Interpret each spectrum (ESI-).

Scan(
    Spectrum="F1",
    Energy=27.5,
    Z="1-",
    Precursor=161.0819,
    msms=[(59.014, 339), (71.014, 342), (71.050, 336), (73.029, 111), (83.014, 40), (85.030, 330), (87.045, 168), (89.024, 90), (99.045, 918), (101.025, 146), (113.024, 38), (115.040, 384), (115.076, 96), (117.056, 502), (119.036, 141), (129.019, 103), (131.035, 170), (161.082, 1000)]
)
Fragment formulas: 117.056 C5H9O3-, 115.040 C5H7O3-, 99.045 C5H7O2-, 71.050 C4H7O-, 71.014 C3H3O2-, 59.014 C2H3O2-. Ion formula C7H13O4-; adduct and structure open.

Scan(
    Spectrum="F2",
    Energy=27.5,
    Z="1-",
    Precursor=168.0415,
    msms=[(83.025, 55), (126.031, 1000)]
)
Fragment formulas: 126.031 C4H4N3O2-, 83.025 C3H3N2O-. Likely formula C6H7N3O3 ([M-H]-, ion C6H6N3O3-).
Ranked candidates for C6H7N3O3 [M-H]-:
- N-(2,4-dioxo-1H-pyrimidin-6-yl)acetamide, CC(=O)Nc1cc(=O)[nH]c(=O)[nH]1, p=0.22
- none of these, p=0.78

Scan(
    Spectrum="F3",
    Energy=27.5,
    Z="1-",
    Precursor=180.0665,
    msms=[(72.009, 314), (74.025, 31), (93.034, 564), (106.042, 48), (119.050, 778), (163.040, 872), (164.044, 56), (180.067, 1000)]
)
Assigned ions: 163.040 C9H7O3-, 119.050 C8H7O-, 93.034 C6H5O-, 74.025 C2H4NO2-, 72.009 C2H2NO2-. [M-H]- of Tyrosine (C9H11NO3); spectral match. NC(Cc1ccc(O)cc1)C(=O)O.

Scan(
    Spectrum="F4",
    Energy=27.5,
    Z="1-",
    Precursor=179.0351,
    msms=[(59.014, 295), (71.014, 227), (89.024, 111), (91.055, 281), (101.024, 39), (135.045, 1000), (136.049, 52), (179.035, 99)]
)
Main product ions: 135.045 C8H7O2-, 91.055 C7H7-, 71.014 C3H3O2-, 59.014 C2H3O2-. Likely formula C9H8O4 ([M-H]-, ion C9H7O4-).

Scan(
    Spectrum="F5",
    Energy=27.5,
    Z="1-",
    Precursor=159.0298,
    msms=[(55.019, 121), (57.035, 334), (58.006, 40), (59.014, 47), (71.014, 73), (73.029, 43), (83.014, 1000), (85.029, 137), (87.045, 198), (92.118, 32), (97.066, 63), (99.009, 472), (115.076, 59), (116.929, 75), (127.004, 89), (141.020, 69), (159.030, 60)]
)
Main product ions: 99.009 C4H3O3-, 87.045 C4H7O2-, 85.029 C4H5O2-, 83.014 C4H3O2-, 57.035 C3H5O-, 55.019 C3H3O-. Ion formula C6H7O5-; adduct and structure open.

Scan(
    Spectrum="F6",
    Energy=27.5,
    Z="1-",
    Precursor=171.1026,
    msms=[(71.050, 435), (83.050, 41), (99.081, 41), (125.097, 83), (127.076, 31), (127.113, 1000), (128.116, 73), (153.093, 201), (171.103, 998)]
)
Fragments: 153.093 C9H13O2-, 127.113 C8H15O-, 125.097 C8H13O-, 71.050 C4H7O-. Ion formula C9H15O3-; adduct and structure open. Class: Fatty Acyls.

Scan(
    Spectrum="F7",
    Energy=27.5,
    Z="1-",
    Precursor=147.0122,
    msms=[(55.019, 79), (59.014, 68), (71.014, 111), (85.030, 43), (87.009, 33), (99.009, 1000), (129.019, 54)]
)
Peaks explained: 99.009 C4H3O3-, 71.014 C3H3O2-. Level 3: related to the [M-H]- ion of 2-hydroxy-4-(methylthio)butanoate, CSCCC(O)C(=O)O, with -H2 (-2.0157 Da). Likely C5H8O3S, observed as [M-H]-. Treat the relationship as a lead only.

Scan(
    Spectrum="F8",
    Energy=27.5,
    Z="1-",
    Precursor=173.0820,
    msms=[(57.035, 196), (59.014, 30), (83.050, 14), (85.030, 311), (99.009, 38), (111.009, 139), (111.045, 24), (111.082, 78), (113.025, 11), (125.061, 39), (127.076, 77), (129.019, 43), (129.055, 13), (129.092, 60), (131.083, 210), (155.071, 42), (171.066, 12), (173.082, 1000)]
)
Fragments: 111.009 C5H3O3-, 85.030 C4H5O2-, 57.035 C3H5O-. Ion formula C8H13O4-; adduct and structure open.

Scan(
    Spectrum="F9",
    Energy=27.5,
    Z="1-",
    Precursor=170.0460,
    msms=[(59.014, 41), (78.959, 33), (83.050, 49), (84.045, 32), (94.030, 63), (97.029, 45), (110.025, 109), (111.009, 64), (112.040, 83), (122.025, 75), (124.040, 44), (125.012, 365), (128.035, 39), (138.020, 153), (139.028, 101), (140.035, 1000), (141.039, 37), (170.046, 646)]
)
Fragments: 140.035 C6H6NO3-, 138.020 C6H4NO3-, 122.025 C6H4NO2-, 112.040 C5H6NO2-, 111.009 C5H3O3-, 110.025 C5H4NO2-. Ion formula C7H8NO4-; adduct and structure open.

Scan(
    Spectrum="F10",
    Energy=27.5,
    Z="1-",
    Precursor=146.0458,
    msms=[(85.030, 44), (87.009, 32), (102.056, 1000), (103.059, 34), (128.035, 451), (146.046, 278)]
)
Fragments: 128.035 C5H6NO3-, 102.056 C4H8NO2-, 85.030 C4H5O2-. Best structure, with high confidence: glutamic acid, NC(CCC(=O)O)C(=O)O (C5H9NO4, [M-H]-).
Ranked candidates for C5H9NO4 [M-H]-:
- glutamic acid, NC(CCC(=O)O)C(=O)O, p=0.95
- none of these, p=0.05

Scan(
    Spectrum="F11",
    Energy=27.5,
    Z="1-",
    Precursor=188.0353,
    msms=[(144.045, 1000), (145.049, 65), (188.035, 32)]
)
Likely formula C10H7NO3 ([M-H]-, ion C10H6NO3-).
Ranked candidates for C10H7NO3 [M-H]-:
- Kynurenic acid, O=C(O)c1cc(=O)c2ccccc2[nH]1, p=0.36
- 4-oxo-1H-quinoline-3-carboxylic acid, O=C(O)c1cnc2ccccc2c1O, p=0.04
- none of these, p=0.60

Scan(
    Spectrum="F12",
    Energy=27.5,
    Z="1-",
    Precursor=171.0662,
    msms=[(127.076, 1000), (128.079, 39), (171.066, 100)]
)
Likely formula C8H12O4 ([M-H]-, ion C8H11O4-).
Ranked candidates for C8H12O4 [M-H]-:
- 1,4-Cyclohexanedicarboxylic acid, O=C(O)C1CCC(C(=O)O)CC1, p=0.36
- 3,5-dimethylhex-2-enedioic acid, CC(=CC(=O)O)CC(C)C(=O)O, p=0.03
- none of these, p=0.61

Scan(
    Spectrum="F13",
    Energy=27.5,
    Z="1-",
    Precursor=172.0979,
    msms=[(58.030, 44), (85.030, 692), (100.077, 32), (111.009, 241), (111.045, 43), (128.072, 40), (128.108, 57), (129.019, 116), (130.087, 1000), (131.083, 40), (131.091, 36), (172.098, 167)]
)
Fragment formulas: 130.087 C6H12NO2-, 128.108 C7H14NO-, 85.030 C4H5O2-. Likely formula C8H15NO3 ([M-H]-, ion C8H14NO3-).
Ranked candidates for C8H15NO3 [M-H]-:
- N-Acetyl-allo-isoleucine, CCC(C)C(NC(C)=O)C(=O)O, p=0.48
- N-acetyl-l-leucine, CC(=O)NC(CC(C)C)C(=O)O, p=0.17
- N-acetyl-d-norleucine, CCCCC(NC(C)=O)C(=O)O, p=0.07
- none of these, p=0.28

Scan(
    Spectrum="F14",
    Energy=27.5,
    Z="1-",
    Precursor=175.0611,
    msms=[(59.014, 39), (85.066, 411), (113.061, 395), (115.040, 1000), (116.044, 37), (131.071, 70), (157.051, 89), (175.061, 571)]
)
Neutral losses: H2O (water) to 157.051, CO2 (carbon dioxide) to 131.071, C2H4O2 (acetic acid) to 115.040. Marker ions: 59.014 acetate or sugar cross-ring ion. Level 2: 2-Isopropylmalic acid | C7H12O5 | [M-H]- | CC(C)C(O)(CC(=O)O)C(=O)O.

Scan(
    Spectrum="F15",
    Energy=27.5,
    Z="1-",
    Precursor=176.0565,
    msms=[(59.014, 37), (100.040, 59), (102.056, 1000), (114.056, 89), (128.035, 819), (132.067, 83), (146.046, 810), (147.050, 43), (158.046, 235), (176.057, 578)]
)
Fragments: 128.035 C5H6NO3-, 102.056 C4H8NO2-. Likely formula C6H11NO5 ([M-H]-, ion C6H10NO5-).
Ranked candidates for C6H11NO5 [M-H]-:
- 2-(hydroxymethylamino)pentanedioic acid, O=C(O)CCC(NCO)C(=O)O, p=0.29
- 2-amino-2-(hydroxymethyl)pentanedioic acid, NC(CO)(CCC(=O)O)C(=O)O, p=0.13
- 2-amino-4-(hydroxymethyl)pentanedioic acid, NC(CC(CO)C(=O)O)C(=O)O, p=0.13
- 4-amino-5-(hydroxymethoxy)-5-oxopentanoic acid, NC(CCC(=O)O)C(=O)OCO, p=0.06
- none of these, p=0.39

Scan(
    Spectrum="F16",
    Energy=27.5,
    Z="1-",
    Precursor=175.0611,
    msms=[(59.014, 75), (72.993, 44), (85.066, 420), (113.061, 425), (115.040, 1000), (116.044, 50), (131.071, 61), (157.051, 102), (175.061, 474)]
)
Neutral losses: H2O (water) to 157.051, C2H4O2 (acetic acid) to 115.040. Putatively 2-Isopropylmalic acid (C7H12O5, [M-H]-): CC(C)C(O)(CC(=O)O)C(=O)O Regioisomers cannot be ruled out by MS2.

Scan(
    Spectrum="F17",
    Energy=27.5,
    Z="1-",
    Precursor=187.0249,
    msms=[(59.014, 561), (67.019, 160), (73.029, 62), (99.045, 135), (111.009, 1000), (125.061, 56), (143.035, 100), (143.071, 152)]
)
Fragment formulas: 143.035 C6H7O4-, 111.009 C5H3O3-, 99.045 C5H7O2-, 73.029 C3H5O2-, 67.019 C4H3O-, 59.014 C2H3O2-. Likely formula C7H8O6 ([M-H]-, ion C7H7O6-).
Ranked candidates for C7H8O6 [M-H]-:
- 2-(methoxycarbonylmethyl)but-2-enedioic acid, COC(=O)CC(=CC(=O)O)C(=O)O, p=0.08
- 3-(methoxycarbonyl)pent-2-enedioic acid, COC(=O)C(=CC(=O)O)CC(=O)O, p=0.04
- none of these, p=0.88

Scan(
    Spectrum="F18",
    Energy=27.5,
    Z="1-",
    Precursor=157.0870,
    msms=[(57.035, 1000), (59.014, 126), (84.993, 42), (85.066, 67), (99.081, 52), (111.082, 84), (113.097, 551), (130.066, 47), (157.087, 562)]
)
Main product ions: 113.097 C7H13O-, 111.082 C7H11O-, 99.081 C6H11O-, 85.066 C5H9O-, 59.014 C2H3O2-, 57.035 C3H5O-. Ion formula C8H13O3-; adduct and structure open.

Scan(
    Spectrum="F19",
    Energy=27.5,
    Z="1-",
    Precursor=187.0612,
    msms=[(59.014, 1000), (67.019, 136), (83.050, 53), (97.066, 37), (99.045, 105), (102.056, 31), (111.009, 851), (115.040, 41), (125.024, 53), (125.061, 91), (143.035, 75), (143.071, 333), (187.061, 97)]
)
Main product ions: 143.071 C7H11O3-, 125.061 C7H9O2-, 111.009 C5H3O3-, 99.045 C5H7O2-, 67.019 C4H3O-, 59.014 C2H3O2-. Likely formula C8H12O5 ([M-H]-, ion C8H11O5-).
Ranked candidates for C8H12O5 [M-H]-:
- 3-(2-oxopropyl)pentanedioic acid, CC(=O)CC(CC(=O)O)CC(=O)O, p=0.09
- CC1OC(=O)CC(CC(=O)O)C1O (in silico), p=0.04
- CC(O)C1OC(=O)CC1CC(=O)O (in silico), p=0.03
- none of these, p=0.84

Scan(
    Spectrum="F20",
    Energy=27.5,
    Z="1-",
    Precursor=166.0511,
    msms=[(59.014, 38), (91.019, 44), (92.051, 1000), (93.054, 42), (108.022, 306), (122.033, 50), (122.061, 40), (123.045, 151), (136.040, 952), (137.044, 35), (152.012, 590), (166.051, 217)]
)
Fragments: 136.040 C7H6NO2-, 123.045 C7H7O2-, 122.061 C7H8NO-, 92.051 C6H6N-. Likely formula C8H9NO3 ([M-H]-, ion C8H8NO3-).
Ranked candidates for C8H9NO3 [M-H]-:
- Nc1ccc(C(=O)OCO)cc1 (in silico), p=0.10
- none of these, p=0.90

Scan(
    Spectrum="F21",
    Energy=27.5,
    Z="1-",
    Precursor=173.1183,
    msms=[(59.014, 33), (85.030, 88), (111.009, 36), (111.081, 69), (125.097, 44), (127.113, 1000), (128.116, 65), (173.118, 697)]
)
Fragment formulas: 127.113 C8H15O-, 125.097 C8H13O-, 111.081 C7H11O-, 85.030 C4H5O2-. Ion formula C9H17O3-; adduct and structure open.

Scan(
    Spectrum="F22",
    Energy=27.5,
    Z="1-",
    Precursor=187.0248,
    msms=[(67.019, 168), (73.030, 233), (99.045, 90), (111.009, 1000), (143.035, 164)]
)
Main product ions: 143.035 C6H7O4-, 111.009 C5H3O3-, 73.030 C3H5O2-, 67.019 C4H3O-. Likely formula C7H8O6 ([M-H]-, ion C7H7O6-).
Ranked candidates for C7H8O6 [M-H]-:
- 2-(methoxycarbonylmethyl)but-2-enedioic acid, COC(=O)CC(=CC(=O)O)C(=O)O, p=0.08
- 3-(methoxycarbonyl)pent-2-enedioic acid, COC(=O)C(=CC(=O)O)CC(=O)O, p=0.04
- none of these, p=0.88

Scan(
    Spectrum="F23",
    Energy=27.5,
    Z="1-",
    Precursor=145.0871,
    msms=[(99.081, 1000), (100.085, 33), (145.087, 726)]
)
Ion formula C7H13O3-; adduct and structure open.

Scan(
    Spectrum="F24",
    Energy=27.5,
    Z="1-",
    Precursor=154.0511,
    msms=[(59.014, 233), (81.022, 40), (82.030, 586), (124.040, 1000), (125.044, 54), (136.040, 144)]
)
Fragment formulas: 136.040 C7H6NO2-, 124.040 C6H6NO2-, 82.030 C4H4NO-, 59.014 C2H3O2-. Likely formula C7H9NO3 ([M-H]-, ion C7H8NO3-).

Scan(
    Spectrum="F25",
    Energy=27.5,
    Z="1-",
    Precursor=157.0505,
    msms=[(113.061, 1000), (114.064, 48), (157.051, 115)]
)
Likely formula C7H10O4 ([M-H]-, ion C7H9O4-).
Ranked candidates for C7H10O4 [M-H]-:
- 2-ethylpent-2-enedioic acid, CCC(=CCC(=O)O)C(=O)O, p=0.08
- hept-2-enedioic acid, O=C(O)C=CCCCC(=O)O, p=0.06
- none of these, p=0.86

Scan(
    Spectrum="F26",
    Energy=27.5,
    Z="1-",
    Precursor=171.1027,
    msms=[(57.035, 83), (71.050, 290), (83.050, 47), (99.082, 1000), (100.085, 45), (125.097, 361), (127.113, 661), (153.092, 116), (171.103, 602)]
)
Peaks explained: 153.092 C9H13O2-, 127.113 C8H15O-, 125.097 C8H13O-, 99.082 C6H11O-, 71.050 C4H7O-, 57.035 C3H5O-. Ion formula C9H15O3-; adduct and structure open.

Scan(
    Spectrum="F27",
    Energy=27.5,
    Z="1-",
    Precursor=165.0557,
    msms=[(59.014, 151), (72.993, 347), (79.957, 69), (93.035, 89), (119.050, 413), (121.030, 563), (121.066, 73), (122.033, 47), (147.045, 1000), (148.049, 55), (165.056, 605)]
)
Fragment formulas: 147.045 C9H7O2-, 121.030 C7H5O2-, 119.050 C8H7O-, 72.993 C2HO3-. Ion formula C9H9O3-; adduct and structure open.

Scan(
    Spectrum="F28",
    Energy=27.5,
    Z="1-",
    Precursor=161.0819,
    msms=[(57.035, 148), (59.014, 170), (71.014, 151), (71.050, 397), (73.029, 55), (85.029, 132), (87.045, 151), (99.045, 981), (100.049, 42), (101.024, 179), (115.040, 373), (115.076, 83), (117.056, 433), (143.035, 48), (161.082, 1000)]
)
Main product ions: 117.056 C5H9O3-, 99.045 C5H7O2-. Ion formula C7H13O4-; adduct and structure open.

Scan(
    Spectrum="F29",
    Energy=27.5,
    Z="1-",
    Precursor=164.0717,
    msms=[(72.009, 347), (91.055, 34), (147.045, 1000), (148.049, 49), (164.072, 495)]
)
Fragment formulas: 147.045 C9H7O2-, 72.009 C2H2NO2-. Best structure, with high confidence: Phenylalanine, NC(Cc1ccccc1)C(=O)O (C9H11NO2, [M-H]-).
Ranked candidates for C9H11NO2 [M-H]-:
- Phenylalanine, NC(Cc1ccccc1)C(=O)O, p=0.97
- none of these, p=0.03

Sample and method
Organism listed for the study: Glycine max
Instrument: Q Exactive
Title: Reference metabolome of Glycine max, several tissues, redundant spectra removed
